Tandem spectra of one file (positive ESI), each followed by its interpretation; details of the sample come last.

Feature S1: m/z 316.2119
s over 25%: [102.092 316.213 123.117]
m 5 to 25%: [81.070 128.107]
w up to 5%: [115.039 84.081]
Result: Ion C16H30NO5+, likely [M+H]+ of C16H29NO5; structure open. Likely class: Fatty Acyls. Estimated probability 0.91. Retention time: 3.3 min.
Peak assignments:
- 81.070 C6H9+
- 84.081 C5H10N+
- 102.092 C5H12NO+
- 115.039 C5H7O3+
- 123.117 C9H15+
- 128.107 C7H14NO+
- 316.213 C16H30NO5+ precursor
Ranked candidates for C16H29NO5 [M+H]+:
- 0.11 COC(=O)CCC(=O)OCCN1C(C)(C)CC(O)CC1(C)C
- 0.03 CC1(C)CC(OC(=O)CCCC(=O)O)CC(C)(C)N1CCO (in silico)
- 0.03 COC(=O)CCC(=O)OC1CC(C)(C)N(CCO)C(C)(C)C1 (in silico)
- 0.83 something else

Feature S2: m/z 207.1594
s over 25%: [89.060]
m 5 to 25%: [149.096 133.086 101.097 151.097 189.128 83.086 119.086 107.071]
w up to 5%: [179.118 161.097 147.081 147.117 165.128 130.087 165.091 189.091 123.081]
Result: [M+H]+ of C10H22O4: Triethylene glycol monobutyl ether, CCCCOCCOCCOCCO. Likely class: Organooxygen compounds. Estimated probability 0.94. Retention time: 5.3 min.
Peak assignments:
- 83.086 C6H11+
- 89.060 C4H9O2+ from *CCOCCO
- 101.097 C6H13O+ from *CCOCCCC
- 107.071 C4H11O3+ from *OCCOCCO
- 119.086 C9H11+ (loss of CH12O4)
- 133.086 C6H13O3+ from *CCOCCOCCO
- 151.097 C6H15O4+ from *OCCOCCOCCO
Ranked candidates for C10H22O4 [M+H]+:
- 0.94 Triethylene glycol monobutyl ether, CCCCOCCOCCOCCO
- 0.06 something else

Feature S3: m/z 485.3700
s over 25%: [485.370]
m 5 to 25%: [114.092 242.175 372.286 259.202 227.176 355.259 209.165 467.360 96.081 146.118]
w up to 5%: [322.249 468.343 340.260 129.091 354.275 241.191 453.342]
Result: Ion C25H49N4O5+, likely [M+H]+ of C25H48N4O5; structure open. Estimated probability 1.00. Retention time: 4.7 min.
Peak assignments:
- 96.081 C6H10N+
- 114.092 C6H12NO+
- 129.091 C7H13O2+
- 146.118 C7H16NO2+
- 209.165 C12H21N2O+
- 227.176 C12H23N2O2+
- 241.191 C13H25N2O2+
- 242.175 C13H24NO3+
- 259.202 C13H27N2O3+
- 322.249 C18H32N3O2+
- 340.260 C18H34N3O3+
- 354.275 C19H36N3O3+
- 355.259 C19H35N2O4+
- 372.286 C19H38N3O4+
- 467.360 C25H47N4O4+ (loss of H2O)
- 468.343 C25H46N3O5+ (loss of NH3)
- 485.370 C25H49N4O5+ precursor
Ranked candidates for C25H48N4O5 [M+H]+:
- 0.21 COC(=O)CCCCCNC(=O)CCCCCNC(=O)CCCCCNC(=O)CCCCCN (in silico)
- 0.79 something else

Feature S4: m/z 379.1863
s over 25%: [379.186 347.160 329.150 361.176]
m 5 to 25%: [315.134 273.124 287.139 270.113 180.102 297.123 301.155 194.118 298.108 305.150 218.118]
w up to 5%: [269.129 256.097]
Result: Ion C19H27N2O6+, likely [M+H]+ of C19H26N2O6; structure open. Estimated probability 0.89. Retention time: 4.9 min.
Peak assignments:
- 180.102 C10H14NO2+
- 194.118 C11H16NO2+
- 218.118 C13H16NO2+
- 269.129 C16H17N2O2+
- 270.113 C16H16NO3+
- 273.124 C15H17N2O3+
- 287.139 C16H19N2O3+ (loss of C3H8O3)
- 297.123 C17H17N2O3+ (loss of C2H10O3)
- 298.108 C17H16NO4+ (loss of C2H11NO2)
- 301.155 C17H21N2O3+ (loss of C2H6O3)
- 305.150 C16H21N2O4+ (loss of C3H6O2)
- 315.134 C17H19N2O4+ (loss of C2H8O2)
- 329.150 C18H21N2O4+ (loss of CH6O2)
- 347.160 C18H23N2O5+ (loss of CH4O)
- 361.176 C19H25N2O5+ (loss of H2O)
- 379.186 C19H27N2O6+ precursor

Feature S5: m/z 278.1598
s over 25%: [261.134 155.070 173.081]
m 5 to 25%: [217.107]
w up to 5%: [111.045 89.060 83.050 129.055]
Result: Composition C12H24NO6+; not identified further. Estimated probability 1.00. Retention time: 5.0 min.
Peak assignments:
- 89.060 C4H9O2+
- 111.045 C6H7O2+
- 173.081 C8H13O4+
- 217.107 C10H17O5+ (loss of C2H7NO)
- 261.134 C12H21O6+ (loss of NH3)

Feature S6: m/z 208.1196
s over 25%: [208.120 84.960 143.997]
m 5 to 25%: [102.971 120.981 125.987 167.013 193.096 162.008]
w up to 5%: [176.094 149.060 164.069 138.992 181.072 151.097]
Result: No annotation. Retention time: 5.2 min.

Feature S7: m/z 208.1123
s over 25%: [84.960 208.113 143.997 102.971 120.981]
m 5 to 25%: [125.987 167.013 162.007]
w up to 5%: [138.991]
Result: Not annotated. Retention time: 5.7 min.

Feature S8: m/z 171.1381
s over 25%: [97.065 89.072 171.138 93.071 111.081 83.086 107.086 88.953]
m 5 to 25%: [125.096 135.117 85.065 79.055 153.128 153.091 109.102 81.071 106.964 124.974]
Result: Composition C10H19O2+; not identified further. Estimated probability 1.00. Retention time: 3.9 min.
Peak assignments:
- 79.055 C6H7+ (loss of C4H12O2)
- 81.071 C6H9+ (loss of C4H10O2)
- 83.086 C6H11+ (loss of C4H8O2)
- 85.065 C5H9O+ (loss of C5H10O)
- 93.071 C7H9+ (loss of C3H10O2)
- 97.065 C6H9O+ (loss of C4H10O)
- 107.086 C8H11+ (loss of C2H8O2)
- 109.102 C8H13+ (loss of C2H6O2)
- 111.081 C7H11O+ (loss of C3H8O)
- 125.096 C8H13O+ (loss of C2H6O)
- 135.117 C10H15+ (loss of 2 H2O)
- 153.128 C10H17O+ (loss of H2O)
- 171.138 C10H19O2+ precursor

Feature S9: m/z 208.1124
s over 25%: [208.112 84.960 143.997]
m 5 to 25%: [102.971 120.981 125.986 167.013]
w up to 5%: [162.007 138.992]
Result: No annotation. Retention time: 5.6 min.

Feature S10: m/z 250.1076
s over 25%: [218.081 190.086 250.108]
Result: Ion C13H16NO4+, likely [M+H]+ of C13H15NO4; structure open. Estimated probability 0.92. Retention time: 5.7 min.
Peak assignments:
- 190.086 C11H12NO2+ (loss of C2H4O2)
- 218.081 C12H12NO3+ (loss of CH4O)
- 250.108 C13H16NO4+ precursor
Ranked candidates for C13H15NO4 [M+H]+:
- 0.10 methyl 4,6-dimethoxy-5-methyl-1H-indole-2-carboxylate, COC(=O)c1cc2c(OC)c(C)c(OC)cc2[nH]1
- 0.90 something else

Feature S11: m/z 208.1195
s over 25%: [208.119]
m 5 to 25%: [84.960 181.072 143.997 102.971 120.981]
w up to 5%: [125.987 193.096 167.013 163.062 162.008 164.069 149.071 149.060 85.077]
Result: Unknown. Retention time: 3.5 min.

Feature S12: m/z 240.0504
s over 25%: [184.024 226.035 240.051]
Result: Ion formula probably C10H10NO6+. Estimated probability 0.89. Retention time: 4.0 min.
Peak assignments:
- 184.024 C7H6NO5+ (loss of C3H4O)
- 226.035 C9H8NO6+ (loss of CH2)
- 240.051 C10H10NO6+ precursor
Ranked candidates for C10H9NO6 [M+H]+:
- 0.41 2,6-bis(methoxycarbonyl)pyridine-4-carboxylic acid, COC(=O)c1cc(C(=O)O)cc(C(=O)OC)n1
- 0.05 4,6-bis(methoxycarbonyl)pyridine-2-carboxylic acid, COC(=O)c1cc(C(=O)O)nc(C(=O)OC)c1
- 0.54 something else

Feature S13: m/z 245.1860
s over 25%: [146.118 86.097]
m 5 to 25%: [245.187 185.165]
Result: Ion C12H25N2O3+, likely [M+H]+ of C12H24N2O3; structure open. Estimated probability 0.99. Retention time: 4.2 min.
Peak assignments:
- 86.097 C5H12N+
- 146.118 C7H16NO2+ (loss of C5H9NO)
- 185.165 C10H21N2O+ (loss of C2H4O2)
- 245.187 C12H25N2O3+ precursor
Ranked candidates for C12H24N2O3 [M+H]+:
- 0.12 COC(=O)C(CC(C)C)NC(=O)C(N)C(C)C
- 0.88 something else

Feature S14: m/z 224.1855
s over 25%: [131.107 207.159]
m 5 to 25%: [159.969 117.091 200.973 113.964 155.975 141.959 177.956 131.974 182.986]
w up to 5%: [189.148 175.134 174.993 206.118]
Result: Ion C10H26NO4+, likely [M+NH4]+ of C10H22O4; structure open. Likely class: Organooxygen compounds. Estimated probability 0.99. Retention time: 4.5 min.
Peak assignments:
- 117.091 C6H13O2+
- 131.107 C7H15O2+ (loss of C3H11NO2)
- 175.134 C9H19O3+ (loss of CH7NO)
- 189.148 C10H21O3+ (loss of H2O + NH3)
- 207.159 C10H23O4+ (loss of NH3)
Ranked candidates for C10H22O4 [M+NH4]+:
- 0.14 COCC(C)OCC(C)OCC(C)O
- 0.05 3-[3-(3-methoxypropoxy)propoxy]propan-1-ol, COCCCOCCCOCCCO
- 0.81 something else

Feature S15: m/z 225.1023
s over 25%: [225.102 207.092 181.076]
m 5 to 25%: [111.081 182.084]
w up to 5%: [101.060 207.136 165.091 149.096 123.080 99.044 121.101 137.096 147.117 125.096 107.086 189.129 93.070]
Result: Composition C14H13N2O+; not identified further. Estimated probability 1.00. Retention time: 4.7 min.
Peak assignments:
- 181.076 C12H9N2+ (loss of C2H4O)
- 182.084 C12H10N2+•
- 207.092 C14H11N2+ (loss of H2O)
- 225.102 C14H13N2O+ precursor

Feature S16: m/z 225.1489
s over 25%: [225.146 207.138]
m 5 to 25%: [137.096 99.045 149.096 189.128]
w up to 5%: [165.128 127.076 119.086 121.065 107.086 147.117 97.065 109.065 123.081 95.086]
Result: No confident match or formula. Retention time: 5.3 min.

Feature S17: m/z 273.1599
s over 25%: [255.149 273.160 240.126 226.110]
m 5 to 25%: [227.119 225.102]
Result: Ion C16H21N2O2+, likely [M+H]+ of C16H20N2O2; structure open. Estimated probability 0.96. Retention time: 3.2 min.
Peak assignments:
- 226.110 C14H14N2O+•
- 227.119 C14H15N2O+ (loss of C2H6O)
- 240.126 C15H16N2O+•
- 255.149 C16H19N2O+ (loss of H2O)
- 273.160 C16H21N2O2+ precursor

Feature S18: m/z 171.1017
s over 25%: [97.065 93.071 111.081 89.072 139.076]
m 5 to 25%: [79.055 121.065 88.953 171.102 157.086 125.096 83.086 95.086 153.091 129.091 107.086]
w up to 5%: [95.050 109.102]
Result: Ion C9H15O3+, likely [M+H]+ of C9H14O3; structure open. Estimated probability 0.79. Retention time: 3.5 min.
Peak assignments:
- 79.055 C6H7+ (loss of C3H8O3)
- 83.086 C6H11+ (loss of C3H4O3)
- 93.071 C7H9+ (loss of C2H6O3)
- 95.086 C7H11+ (loss of C2H4O3)
- 97.065 C6H9O+ (loss of C3H6O2)
- 107.086 C8H11+ (loss of CH2O2 + H2O)
- 111.081 C7H11O+ (loss of C2H4O2)
- 121.065 C8H9O+ (loss of CH6O2)
- 125.096 C8H13O+ (loss of CH2O2)
- 129.091 C7H13O2+ (loss of C2H2O)
- 139.076 C8H11O2+ (loss of CH4O)
- 153.091 C9H13O2+ (loss of H2O)
- 157.086 C8H13O3+ (loss of CH2)
- 171.102 C9H15O3+ precursor

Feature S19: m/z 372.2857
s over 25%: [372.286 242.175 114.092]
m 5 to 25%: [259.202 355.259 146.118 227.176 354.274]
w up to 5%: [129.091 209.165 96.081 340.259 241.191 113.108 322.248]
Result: Ion C19H38N3O4+, likely [M+H]+ of C19H37N3O4; structure open. Estimated probability 0.97. Retention time: 4.3 min.
Peak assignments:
- 96.081 C6H10N+
- 113.108 C6H13N2+
- 114.092 C6H12NO+
- 129.091 C7H13O2+
- 146.118 C7H16NO2+
- 209.165 C12H21N2O+
- 227.176 C12H23N2O2+
- 241.191 C13H25N2O2+
- 242.175 C13H24NO3+
- 259.202 C13H27N2O3+
- 340.259 C18H34N3O3+ (loss of CH4O)
- 355.259 C19H35N2O4+ (loss of NH3)
- 372.286 C19H38N3O4+ precursor
Ranked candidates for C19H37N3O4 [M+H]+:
- 0.21 COC(=O)CCCCCNC(=O)CCCCCNC(=O)CCCCCN (in silico)
- 0.79 something else

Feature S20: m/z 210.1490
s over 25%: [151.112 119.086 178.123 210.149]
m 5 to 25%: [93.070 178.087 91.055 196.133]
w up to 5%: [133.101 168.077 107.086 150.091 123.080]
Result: Composition C12H20NO2+; not identified further. Estimated probability 1.00. Retention time: 3.0 min.
Peak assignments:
- 91.055 C7H7+
- 93.070 C7H9+
- 107.086 C8H11+
- 119.086 C9H11+ (loss of C3H9NO2)
- 133.101 C10H13+ (loss of C2H7NO2)
- 150.091 C9H12NO+ (loss of C3H8O)
- 151.112 C10H15O+ (loss of C2H5NO)
- 178.123 C11H16NO+ (loss of CH4O)
- 196.133 C11H18NO2+ (loss of CH2)
- 210.149 C12H20NO2+ precursor

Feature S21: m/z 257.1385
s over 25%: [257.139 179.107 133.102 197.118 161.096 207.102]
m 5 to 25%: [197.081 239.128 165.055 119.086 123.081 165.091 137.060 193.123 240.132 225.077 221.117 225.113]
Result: Composition C13H21O5+; not identified further. Estimated probability 1.00. Retention time: 5.8 min.
Peak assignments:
- 119.086 C9H11+
- 123.081 C8H11O+
- 133.102 C10H13+
- 137.060 C8H9O2+
- 161.096 C11H13O+ (loss of C2H8O4)
- 165.091 C10H13O2+ (loss of C3H8O3)
- 179.107 C11H15O2+ (loss of C2H6O3)
- 193.123 C12H17O2+ (loss of CH2O2 + H2O)
- 197.081 C10H13O4+ (loss of C3H8O)
- 197.118 C11H17O3+ (loss of C2H4O2)
- 207.102 C12H15O3+ (loss of CH6O2)
- 221.117 C13H17O3+ (loss of 2 H2O)
- 225.113 C12H17O4+ (loss of CH4O)
- 239.128 C13H19O4+ (loss of H2O)
- 257.139 C13H21O5+ precursor

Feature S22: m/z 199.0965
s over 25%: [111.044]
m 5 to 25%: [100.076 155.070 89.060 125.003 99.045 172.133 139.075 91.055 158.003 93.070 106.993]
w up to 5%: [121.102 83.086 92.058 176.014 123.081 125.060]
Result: Composition C10H15O4+; not identified further. Estimated probability 0.99. Retention time: 4.6 min.
Peak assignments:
- 83.086 C6H11+
- 89.060 C4H9O2+
- 91.055 C7H7+
- 93.070 C7H9+
- 99.045 C5H7O2+
- 111.044 C6H7O2+ (loss of C4H8O2)
- 121.102 C9H13+ (loss of CH2O4)
- 139.075 C8H11O2+ (loss of C2H4O2)
- 155.070 C8H11O3+ (loss of C2H4O)

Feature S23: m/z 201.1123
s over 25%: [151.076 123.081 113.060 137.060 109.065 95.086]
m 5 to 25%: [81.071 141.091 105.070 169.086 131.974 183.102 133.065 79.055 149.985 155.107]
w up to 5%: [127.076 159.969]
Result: Composition C10H17O4+; not identified further. Estimated probability 1.00. Retention time: 5.7 min.
Peak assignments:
- 79.055 C6H7+
- 81.071 C6H9+
- 95.086 C7H11+
- 105.070 C8H9+ (loss of C2H8O4)
- 109.065 C7H9O+ (loss of C3H8O3)
- 113.060 C6H9O2+ (loss of C4H8O2)
- 123.081 C8H11O+ (loss of C2H6O3)
- 127.076 C7H11O2+ (loss of C3H6O2)
- 133.065 C9H9O+ (loss of CH8O3)
- 137.060 C8H9O2+ (loss of C2H8O2)
- 141.091 C8H13O2+ (loss of C2H4O2)
- 151.076 C9H11O2+ (loss of CH6O2)
- 155.107 C9H15O2+ (loss of CH2O2)
- 169.086 C9H13O3+ (loss of CH4O)
- 183.102 C10H15O3+ (loss of H2O)

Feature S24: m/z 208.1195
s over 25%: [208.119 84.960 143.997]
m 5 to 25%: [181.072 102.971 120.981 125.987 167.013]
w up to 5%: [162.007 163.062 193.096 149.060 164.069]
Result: Unknown. Retention time: 3.4 min.

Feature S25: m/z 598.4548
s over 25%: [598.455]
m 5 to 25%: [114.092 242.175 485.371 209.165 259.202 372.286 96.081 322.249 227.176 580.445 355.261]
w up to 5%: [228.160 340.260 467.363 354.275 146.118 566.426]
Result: Ion C31H60N5O6+, likely [M+H]+ of C31H59N5O6; structure open. Estimated probability 0.99. Retention time: 5.0 min.
Peak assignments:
- 96.081 C6H10N+
- 114.092 C6H12NO+
- 146.118 C7H16NO2+
- 209.165 C12H21N2O+
- 227.176 C12H23N2O2+
- 228.160 C12H22NO3+
- 242.175 C13H24NO3+
- 259.202 C13H27N2O3+
- 340.260 C18H34N3O3+
- 354.275 C19H36N3O3+
- 355.261 C19H35N2O4+
- 372.286 C19H38N3O4+
- 485.371 C25H49N4O5+
- 580.445 C31H58N5O5+ (loss of H2O)
- 598.455 C31H60N5O6+ precursor
Ranked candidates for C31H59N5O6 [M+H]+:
- 0.18 COC(=O)CCCCCNC(=O)CCCCCNC(=O)CCCCCNC(=O)CCCCCNC(=O)CCCCCN (in silico)
- 0.82 something else

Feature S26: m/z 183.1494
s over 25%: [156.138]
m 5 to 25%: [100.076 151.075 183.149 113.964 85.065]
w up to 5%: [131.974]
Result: Ion C10H19N2O+, likely [M+H]+ of C10H18N2O; structure open. Estimated probability 0.92. Retention time: 5.8 min.
Peak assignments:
- 85.065 C5H9O+ (loss of C5H10N2)
- 100.076 C5H10NO+ (loss of C5H9N)
- 156.138 C9H18NO+ (loss of HCN)
- 183.149 C10H19N2O+ precursor

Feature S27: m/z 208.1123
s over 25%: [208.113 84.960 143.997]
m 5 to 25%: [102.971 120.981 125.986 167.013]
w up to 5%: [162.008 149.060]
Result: Unassigned. Retention time: 5.5 min.

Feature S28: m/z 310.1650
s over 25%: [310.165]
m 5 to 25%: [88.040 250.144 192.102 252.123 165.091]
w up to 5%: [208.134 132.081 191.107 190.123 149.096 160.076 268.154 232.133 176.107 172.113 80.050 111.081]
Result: Composition C16H24NO5+; not identified further. Estimated probability 1.00. Retention time: 3.3 min.
Peak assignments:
- 80.050 C5H6N+
- 88.040 C3H6NO2+
- 111.081 C7H11O+
- 132.081 C9H10N+
- 149.096 C10H13O+
- 160.076 C10H10NO+
- 165.091 C10H13O2+
- 172.113 C12H14N+
- 176.107 C11H14NO+
- 190.123 C12H16NO+
- 191.107 C12H15O2+
- 192.102 C11H14NO2+
- 208.134 C12H18NO2+
- 232.133 C14H18NO2+ (loss of C2H6O3)
- 250.144 C14H20NO3+ (loss of C2H4O2)
- 252.123 C13H18NO4+ (loss of C3H6O)
- 268.154 C14H22NO4+ (loss of C2H2O)
- 310.165 C16H24NO5+ precursor

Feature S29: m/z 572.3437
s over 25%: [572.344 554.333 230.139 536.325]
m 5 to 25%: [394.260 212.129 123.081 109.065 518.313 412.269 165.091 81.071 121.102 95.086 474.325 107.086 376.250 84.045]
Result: Composition C29H50NO10+; not identified further. Estimated probability 0.94. Retention time: 5.0 min.
Peak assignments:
- 81.071 C6H9+
- 84.045 C4H6NO+
- 95.086 C7H11+
- 107.086 C8H11+
- 109.065 C7H9O+
- 121.102 C9H13+
- 123.081 C8H11O+
- 165.091 C10H13O2+
- 212.129 C11H18NO3+
- 230.139 C11H20NO4+
- 376.250 C22H34NO4+
- 394.260 C22H36NO5+
- 518.313 C29H44NO7+ (loss of 3 H2O)
- 554.333 C29H48NO9+ (loss of H2O)
- 572.344 C29H50NO10+ precursor

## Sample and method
Source given for the study: environmental samples
Mass spectrometer: Q Exactive
Material: seawater dissolved organic matter
Method: acidic mobile phase
Setting: surface seawater, pier
Project: 2D-DOM I
Keywords: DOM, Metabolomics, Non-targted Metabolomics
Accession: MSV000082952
